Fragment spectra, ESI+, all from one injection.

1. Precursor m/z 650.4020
strong (>30%): 184.0733
medium (5-30%): 650.4005 [C32H61NO10P+ precursor] 125.0006 [C2H6O4P+] 632.3914 [C32H59NO9P+ (loss of H2O)] 86.0970 [C5H12N+]
weak (<5%): 185.0773 633.3909 104.1071
Assignment: [M]+ of PC 24:2;O2, C32H61NO10P. Confidence 0.91. RT = 8.3 min

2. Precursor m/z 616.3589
strong (>30%): 616.3610 [C29H56NNaO9P+ precursor] 433.2938
medium (5-30%): 557.2843 [C26H47NaO9P+ (loss of C3H9N)] 146.9826 [C2H5NaO4P+] 434.2953 558.2878 184.0752 411.3134 86.0956 [C5H12N+]
weak (<5%): 613.8654
Assignment: [M+Na]+ of PC 21:1;O, C29H56NO9P. Confidence 0.93. RT = 8.4 min

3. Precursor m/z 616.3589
strong (>30%): 616.3619 [C29H56NNaO9P+ precursor] 433.2921 [C24H42NaO5+] 557.2854 [C26H47NaO9P+ (loss of C3H9N)]
medium (5-30%): 146.9818 [C2H5NaO4P+] 434.2950 184.0726 86.0963 [C5H12N+] 411.3121 558.2881
weak (<5%): 559.2983
Assignment: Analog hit: PC 21:1;O2 | [M+Na]+ | delta -15.9949 | -O. That gives C29H56NO9P ([M+Na]+). The link is tentative. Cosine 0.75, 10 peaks. RT = 8.4 min

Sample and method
Organism: Homo sapiens
Acquired on: maXis 4G
Preparation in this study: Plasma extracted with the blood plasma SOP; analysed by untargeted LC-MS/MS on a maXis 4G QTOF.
Material: blood plasma
Clinical group: healthy
Title: Nobel twin study blood plasma
Keywords: blood, serum, twins, NAFLD, Cirrhosis
